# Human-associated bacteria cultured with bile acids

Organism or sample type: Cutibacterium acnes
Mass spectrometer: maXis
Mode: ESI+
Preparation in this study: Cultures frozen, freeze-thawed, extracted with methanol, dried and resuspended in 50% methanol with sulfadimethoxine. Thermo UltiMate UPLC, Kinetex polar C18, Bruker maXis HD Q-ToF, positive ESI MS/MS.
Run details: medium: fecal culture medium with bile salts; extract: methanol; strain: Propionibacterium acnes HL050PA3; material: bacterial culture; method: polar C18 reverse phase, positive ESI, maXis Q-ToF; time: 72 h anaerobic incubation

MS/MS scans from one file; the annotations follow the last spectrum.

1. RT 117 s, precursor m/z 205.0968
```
[189.0730, 39]
[188.0697, 173] "C11H10NO2+"
[170.0600, 117] "C11H8NO+"
[160.0878, 29]
[159.0904, 85]
[155.0634, 37]
[147.0634, 171]
[146.0603, 999] "C9H8NO+"
[145.0831, 24]
[144.0804, 337] "C10H10N+"
[143.0728, 344] "C10H9N+•"
[142.0667, 166]
[133.0844, 18]
[132.0813, 169] "C9H10N+"
[130.0647, 157] "C9H8N+ indolylmethyl (quinolinium)"
[127.0565, 16]
[120.0755, 17]
[119.0674, 79]
[118.0653, 941] "C8H8N+"
[117.0590, 52]
[115.0539, 85] "C9H7+"
[91.0541, 29] "C7H7+"
```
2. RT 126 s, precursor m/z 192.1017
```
[184.9136, 117]
[170.9191, 90]
[159.0901, 75]
[145.0839, 79]
[135.0448, 999] "C8H7O2+"
[133.0775, 86]
[132.0824, 75]
[132.0040, 88]
[131.0685, 90]
[130.0673, 152]
[126.9588, 77]
[118.0657, 205] "C8H8N+"
[117.0568, 227] "C8H7N+•"
[116.9283, 86]
[114.9704, 84]
[107.0480, 202] "C7H7O+"
[105.0711, 181]
[104.0613, 75]
[81.0695, 90] "C6H9+"
[81.0359, 99]
[80.9984, 86]
[79.0528, 73]
```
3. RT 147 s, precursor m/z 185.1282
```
[146.0652, 46]
[144.0856, 46]
[139.0115, 42]
[137.0698, 49] "C7H9N2O+"
[128.0577, 174]
[125.0227, 43]
[123.0983, 59]
[122.0225, 44]
[118.0639, 85]
[114.0900, 227]
[113.0349, 166] "C4H5N2O2+"
[112.1135, 183]
[101.0686, 59]
[100.9416, 41]
[99.0948, 49]
[97.9677, 162]
[97.0646, 63] "C6H9O+"
[95.0851, 45] "C7H11+"
[87.1017, 59]
[86.0962, 999] "C5H12N+"
[85.0886, 39]
[85.0404, 39]
```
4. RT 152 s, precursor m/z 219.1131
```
[219.1099, 39]
[217.1047, 21]
[175.1199, 22]
[168.1214, 22]
[147.0999, 52]
[146.9968, 20]
[146.0949, 265]
[144.0823, 22]
[135.0064, 27]
[129.0688, 60] "C10H9+"
[128.0584, 136]
[121.0883, 81]
[121.0632, 24]
[120.0810, 999] "C8H10N+"
[116.9911, 24]
[113.0334, 93]
[110.0710, 28]
[105.0718, 62]
[104.0572, 27]
[103.0543, 227] "C8H7+"
[91.0548, 149] "C7H7+"
[77.0405, 21]
```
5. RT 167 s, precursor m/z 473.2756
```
[473.2717, 12] "precursor"
[422.8507, 12]
[376.2223, 21]
[339.1382, 14]
[322.1506, 14]
[288.1322, 13]
[246.1346, 14]
[245.1248, 75] "C9H17N4O4+"
[230.1562, 110]
[229.1542, 999] "C11H21N2O3+"
[218.1370, 41]
[217.1336, 363] "C13H17N2O+"
[212.0901, 15]
[211.1404, 15]
[183.1507, 15]
[155.0500, 13]
[148.0779, 20]
[132.1079, 13]
[120.0815, 110] "C8H10N+"
[110.0708, 13]
[86.0980, 45]
[84.0435, 13]
```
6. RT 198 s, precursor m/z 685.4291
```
[588.3747, 106] "C31H50N5O6+"
[568.3479, 176] "C31H46N5O5+"
[455.2631, 237]
[443.2929, 110] "C31H39O2+"
[442.3097, 238] "C31H40NO+"
[441.3047, 469]
[427.2719, 114]
[358.2092, 104] "C15H28N5O5+"
[342.1823, 253]
[325.2351, 126]
[324.2278, 363] "C17H30N3O3+"
[246.1336, 163]
[245.1290, 918] "C14H17N2O2+"
[232.1757, 147]
[231.1694, 506] "C11H23N2O3+"
[218.1399, 109]
[217.1352, 217]
[212.1457, 134]
[211.1435, 999] "C11H19N2O2+"
[183.1483, 841] "C10H19N2O+"
[136.0702, 98]
[86.0967, 414] "C5H12N+"
```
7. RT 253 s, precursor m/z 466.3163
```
[430.2943, 205] "C26H40NO4+"
[413.2873, 266]
[412.2835, 999] "C26H38NO3+"
[338.2596, 245]
[337.2519, 995] "C24H33O+"
[320.2462, 280]
[319.2409, 685] "C24H31+"
[237.1666, 120]
[227.1797, 152] "C17H23+"
[227.1440, 505] "C16H19O+"
[225.1654, 148]
[223.1488, 133] "C17H19+"
[213.1643, 285] "C16H21+"
[211.1490, 288] "C16H19+"
[209.1333, 346] "C16H17+"
[199.1501, 257]
[185.1330, 215] "C14H17+"
[161.1337, 127]
[159.1172, 310] "C12H15+"
[158.0822, 308]
[147.1151, 151]
[76.0399, 330] "C2H6NO2+"
```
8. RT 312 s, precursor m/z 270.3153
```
[270.3155, 999] "precursor"
[236.9614, 61]
[229.0421, 68]
[227.0498, 60]
[214.9212, 71]
[204.1265, 73]
[187.2287, 203]
[186.2219, 840] "C12H28N+"
[174.9008, 71]
[167.9118, 88]
[154.9690, 66]
[140.0655, 58]
[136.9315, 56]
[133.0132, 63]
[119.9960, 58]
[116.9943, 56]
[107.0868, 56]
[102.1283, 119] "C6H16N+"
[85.1028, 124]
[83.0330, 73]
[83.0172, 58]
[80.9485, 60]
```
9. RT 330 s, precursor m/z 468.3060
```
[450.2996, 125] "C22H45NO6P+"
[393.9523, 98]
[353.2096, 127] "C16H34O6P+"
[322.2644, 117]
[286.2520, 120] "C20H32N+"
[285.2480, 93]
[264.9627, 91]
[262.9195, 86]
[259.8984, 84]
[251.0733, 110]
[201.9695, 103]
[200.9487, 91]
[184.0728, 999] "C5H15NO4P+"
[183.1441, 125]
[162.9333, 91]
[144.9269, 117]
[128.9544, 146]
[124.9954, 105]
[123.0075, 96]
[104.1067, 565] "C5H14NO+"
[86.0980, 96]
[85.0628, 93]
```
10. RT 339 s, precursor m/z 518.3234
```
[518.3307, 137]
[516.4075, 26]
[500.2672, 28]
[476.9927, 30]
[455.2654, 30]
[432.7888, 24]
[401.8560, 30]
[360.2386, 28]
[330.8300, 24]
[316.8690, 30]
[262.9203, 25]
[252.8929, 26]
[243.0277, 34]
[185.0782, 24]
[184.0727, 999] "C5H15NO4P+"
[159.0900, 23]
[140.9726, 35]
[138.9062, 25]
[104.1067, 197] "C5H14NO+"
[87.1011, 53]
[86.0954, 167] "C5H12N+"
[79.0510, 34]
```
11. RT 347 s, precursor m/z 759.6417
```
[657.6329, 186] "C41H86O3P+"
[619.2161, 135]
[567.3057, 130]
[550.8638, 113]
[523.8094, 140]
[502.8078, 105]
[492.7939, 108]
[479.7949, 116]
[464.7771, 105]
[456.8692, 108]
[366.9842, 162]
[349.6910, 149]
[348.1308, 130]
[288.9204, 200]
[226.9509, 151]
[185.0754, 157]
[184.0734, 999] "C5H15NO4P+"
[158.9641, 119]
[135.0013, 135]
[112.0550, 159]
[87.1001, 146]
[86.0975, 224]
```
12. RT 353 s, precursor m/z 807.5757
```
[434.2965, 53]
[433.2915, 207] "C24H42NaO5+"
[417.2871, 40]
[416.2855, 322]
[415.2818, 999]
[184.0706, 14]
```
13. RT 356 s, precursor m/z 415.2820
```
[415.2820, 999] "precursor"
[358.2807, 44]
[357.2789, 213] "C24H37O2+"
[339.2684, 27] "C24H35O+"
[275.1997, 33] "C18H27O2+"
[261.1860, 39] "C17H25O2+"
[247.1679, 50]
[221.1533, 45] "C14H21O2+"
[203.1786, 26] "C15H23+"
[201.1655, 31]
[175.1489, 62] "C13H19+"
[161.1315, 72] "C12H17+"
[149.1337, 28]
[147.1174, 67] "C11H15+"
[135.1154, 35]
[133.0998, 32]
[121.1010, 32] "C9H13+"
[109.1009, 38] "C8H13+"
[107.0846, 25] "C8H11+"
[105.0715, 25]
[95.0846, 53] "C7H11+"
[81.0704, 28] "C6H9+"
```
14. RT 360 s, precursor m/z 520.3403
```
[520.3358, 92] "precursor"
[502.3171, 20]
[478.2676, 11]
[477.2598, 13]
[467.2706, 15]
[461.2078, 22]
[450.2686, 14]
[449.2546, 43]
[431.2488, 30]
[413.2380, 13]
[338.2724, 15]
[337.2740, 19]
[258.1081, 19]
[186.0780, 19]
[185.0766, 48]
[184.0737, 999] "C5H15NO4P+"
[166.0601, 12]
[149.1332, 15]
[124.9999, 68] "C2H6O4P+"
[105.1104, 29]
[104.1071, 280] "C5H14NO+"
[86.0966, 115] "C5H12N+"
```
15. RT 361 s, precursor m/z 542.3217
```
[542.3215, 132] "precursor"
[517.2415, 20]
[499.2399, 22]
[485.2550, 30]
[484.2516, 285]
[483.2474, 999] "C23H41NaO7P+"
[439.2279, 48]
[438.2738, 13]
[437.2665, 21]
[338.2750, 35]
[337.2738, 110] "C21H37O3+"
[337.2079, 11]
[274.8884, 11]
[240.0306, 11]
[200.9524, 23]
[147.9862, 12]
[146.9812, 162] "C2H5NaO4P+"
[123.1160, 17]
[105.1107, 13]
[104.1068, 260] "C5H14NO+"
[95.0863, 16]
[86.0963, 61] "C5H12N+"
```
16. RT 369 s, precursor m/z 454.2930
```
[315.2801, 44]
[314.2791, 126]
[313.2740, 999] "C19H37O3+"
[295.2618, 15]
[283.2766, 16]
[282.2794, 187] "C18H36NO+"
[239.2368, 46] "C16H31O+"
[221.2233, 19]
[173.0199, 28]
[155.0120, 34]
[143.1198, 14]
[139.1489, 14]
[128.9543, 16]
[109.1034, 63]
[98.9828, 28]
[97.0997, 44]
[95.0851, 60] "C7H11+"
[93.0689, 15]
[85.1003, 34]
[85.0695, 17]
[83.0856, 27]
[81.0705, 29]
```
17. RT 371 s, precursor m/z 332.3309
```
[332.3312, 832] "precursor"
[246.1086, 15]
[241.2719, 113]
[240.2680, 547] "C16H34N+"
[159.1137, 13]
[131.1045, 12]
[93.0643, 10]
[92.0567, 46]
[91.0543, 999] "C7H7+"
```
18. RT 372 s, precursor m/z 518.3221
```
[518.3224, 95] "precursor"
[461.2540, 39]
[460.2517, 225]
[459.2473, 999] "C21H41NaO7P+"
[415.2246, 25]
[314.2779, 30]
[313.2731, 238] "C19H37O3+"
[184.0727, 87]
[176.9924, 13] "C3H7NaO5P+"
[146.9816, 259] "C2H5NaO4P+"
[125.0006, 18]
[105.1098, 28]
[104.1068, 458] "C5H14NO+"
[95.0861, 12] "C7H11+"
[86.0966, 86] "C5H12N+"
```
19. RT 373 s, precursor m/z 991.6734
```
[991.6744, 85] "precursor"
[586.3116, 11]
[520.3249, 11]
[519.3214, 13]
[518.3226, 126] "C26H49NO7P+"
[498.3445, 27]
[497.3448, 221]
[496.3398, 999]
[479.3297, 20]
[478.3325, 50] "C31H44NO3+"
[460.2604, 13]
[459.2521, 42]
[437.2050, 14]
[258.1163, 11]
[185.0760, 23]
[184.0733, 235] "C5H15NO4P+"
[146.9809, 13]
[105.1106, 32]
[104.1068, 170] "C5H14NO+"
[86.0964, 12]
```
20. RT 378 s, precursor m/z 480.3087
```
[437.2580, 35]
[421.2779, 33]
[340.2939, 258]
[339.2882, 999] "C21H39O3+"
[309.3038, 82]
[308.2955, 259] "C20H38NO+"
[306.2691, 47]
[265.2531, 42] "C18H33O+"
[195.9143, 32]
[149.1340, 31]
[142.0348, 34]
[135.1162, 41] "C10H15+"
[124.0139, 51]
[121.1025, 48]
[111.1163, 38]
[109.1054, 51]
[107.0813, 34]
[97.1003, 112] "C7H13+"
[95.0867, 64]
[83.0851, 53] "C6H11+"
[80.9517, 39]
[79.0556, 30]
```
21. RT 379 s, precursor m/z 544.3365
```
[544.3378, 118] "precursor"
[488.2782, 19]
[487.2689, 56]
[486.2643, 348]
[485.2655, 999] "C23H43NaO7P+"
[485.2104, 39]
[483.2427, 32]
[441.2262, 23]
[407.1773, 19]
[394.3593, 17]
[342.2101, 36]
[341.2040, 49]
[340.3010, 41] "C24H38N+"
[339.2896, 145] "C21H39O3+"
[221.0162, 20]
[200.9506, 22]
[164.9933, 26]
[147.9836, 20]
[146.9820, 177] "C2H5NaO4P+"
[128.9504, 28]
[104.1069, 373] "C5H14NO+"
[86.0975, 107]
```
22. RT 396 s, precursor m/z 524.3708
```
[524.3687, 64] "precursor"
[508.3650, 16]
[506.3604, 55] "C26H53NO6P+"
[504.3477, 13]
[341.3069, 35]
[340.2852, 11]
[339.2876, 76] "C21H39O3+"
[307.3000, 11]
[258.1071, 19]
[252.8752, 18]
[185.0752, 42]
[184.0733, 999] "C5H15NO4P+"
[173.0231, 16]
[166.0637, 16]
[155.0141, 32]
[126.0014, 11]
[125.0007, 66]
[121.0981, 11]
[105.1099, 13]
[104.1069, 276] "C5H14NO+"
[88.0384, 11]
[86.0958, 121] "C5H12N+"
```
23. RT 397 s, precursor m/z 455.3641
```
[439.3409, 297]
[438.3349, 999] "C29H44NO2+"
[394.3523, 63]
[393.3372, 52]
[392.3300, 189] "C28H42N+"
[383.3494, 60]
[382.3442, 316]
[378.3134, 300] "C27H40N+"
[282.2750, 78]
[210.1205, 46]
[210.0892, 42]
[202.0860, 52] "C12H12NO2+"
[200.0717, 105]
[188.0738, 69]
[182.0991, 91]
[168.0804, 329] "C12H10N+"
[156.0780, 52]
[149.1306, 41]
[146.0583, 72]
[144.0802, 495] "C10H10N+"
[135.0803, 48] "C9H11O+"
[81.0676, 48]
```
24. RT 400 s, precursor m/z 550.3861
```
[550.3916, 174] "precursor"
[548.3820, 189]
[491.2379, 103]
[480.3358, 100] "C28H49O4P+•"
[445.2673, 100]
[437.2739, 120]
[357.1563, 115]
[345.2257, 140]
[343.2257, 193] "C15H36O6P+"
[273.2301, 130]
[267.1190, 95]
[185.0842, 176] "C12H11NO+•"
[184.8917, 115]
[184.0741, 999] "C5H15NO4P+"
[166.0600, 100]
[158.9673, 108]
[150.9933, 113]
[143.0123, 152]
[105.1082, 103]
[104.1072, 419] "C5H14NO+"
[93.0699, 113] "C7H9+"
[86.0964, 225] "C5H12N+"
```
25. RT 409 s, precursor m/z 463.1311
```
[460.4724, 80]
[373.3623, 75]
[359.0210, 89]
[301.0605, 314]
[300.0617, 379]
[299.0628, 999]
[286.0195, 92]
[285.0113, 163]
[283.0356, 131]
[282.0492, 116]
[281.0566, 444]
[266.9973, 75]
[227.0280, 214]
[226.0470, 192]
[225.0434, 950]
[223.0655, 735] "C14H8FN2+"
[208.0362, 148] "C11H5F3N+"
[207.0316, 288]
[184.8882, 72]
[175.0746, 87] "C11H11O2+"
[167.0610, 63]
[151.0480, 106] "C5H6F3N2+"
```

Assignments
1 (205.0968): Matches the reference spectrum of Tryptophan. Formula C11H12N2O2, ion [M+H]+, structure c12ccccc1[nH]cc2CC(N)C(=O)O.
2 (192.1017): Composition C11H14NO2+; not identified further.
3 (185.1282): Composition C9H17N2O2+; not identified further. Class: Carboxylic acids and derivatives. (p = 0.96)
4 (219.1131): Ion C12H15N2O2+, likely [M+H]+ of C12H14N2O2; structure open.
Chance of each structure for C12H14N2O2 [M+H]+: Cyclo(L-Phe-Ala), CC1NC(=O)C(Cc2ccccc2)NC1=O: 0.45; none of these: 0.55
5 (473.2756): Composition C25H37N4O5+; not identified further.
6 (685.4291): Ion C36H57N6O7+, likely [M+H]+ of C36H56N6O7; structure open. (p = 0.94).
Chance of each structure for C36H56N6O7 [M+H]+: CCC(C)C(NC(=O)C(NC(=O)C1CCCN1C(=O)C(Cc1ccccc1)NC(=O)C1CCCN1)C(C)CC)C(=O)NC(C(=O)O)C(C)C: 0.30; none of these: 0.70
7 (466.3163): C26H43NO6, [M+H]+: glycocholic acid or an isomer (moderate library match). OC1CC2C(C(O)CC3CC(O)CCC32C)C2CCC(C(C)CCC(=O)NCC(=O)O)C12C
8 (270.3153): Composition C18H40N+; not identified further. (p = 0.96)
9 (468.3060): LPC 14:0, C22H46NO7P, [M+H]+; lysophosphatidylcholine by its class-specific fragments.
10 (518.3234): [M+H]+ of LPC 18:3, C26H48NO7P (rule-based lipid annotation). Double-bond position and branching are not determined.
11 (759.6417): sphingomyelin; SM 38:1;O2; C43H87N2O6P; [M+H]+.
12 (807.5757): Composition C48H80NaO8+; not identified further. (p = 0.97)
13 (415.2820): Composition C24H40NaO4+; not identified further.
14 (520.3403): lysophosphatidylcholine; LPC 18:2; C26H50NO7P; [M+H]+.
15 (542.3217): Ion C26H50NNaO7P+, likely [M+Na]+ of C26H50NO7P; structure open.
16 (454.2930): LPE 16:0, C21H44NO7P, [M+H]+; lysophosphatidylethanolamine by its class-specific fragments.
17 (332.3309): [M]+ of C23H42N: Benzyl-dimethyl-tetradecylammonium, CCCCCCCCCCCCCC[N+](C)(C)Cc1ccccc1, or an isomer much like it.
Chance of each structure for C23H42N [M]+: Benzyl-dimethyl-tetradecylammonium, CCCCCCCCCCCCCC[N+](C)(C)Cc1ccccc1: 0.96; none of these: 0.04
18 (518.3221): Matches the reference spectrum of LPC 16:0: C24H50NO7P, ion [M+Na]+.
19 (991.6734): Composition C48H101N2O14P2+; not identified further. Class: Glycerophospholipids.
20 (480.3087): lysophosphatidylethanolamine; LPE 18:1; C23H46NO7P; [M+H]+.
21 (544.3365): Ion C26H52NNaO7P+, likely [M+Na]+ of C26H52NO7P; structure open.
22 (524.3708): Lipid: LPC 18:0 (C26H54NO7P, [M+H]+).
23 (455.3641): Ion C29H47N2O2+, likely [M+H]+ of C29H46N2O2; structure open. (p = 0.93).
Chance of each structure for C29H46N2O2 [M+H]+: CCCCCCCCCCCCCCCCCC1NC(C(=O)O)Cc2c1[nH]c1ccccc21 (in silico): 0.20; none of these: 0.80
24 (550.3861): LPC 20:1, C28H56NO7P, [M+H]+; lysophosphatidylcholine by its class-specific fragments. The chain is known only by its carbons and double bonds.
25 (463.1311): Composition C23H22F3N2O3S+; not identified further.
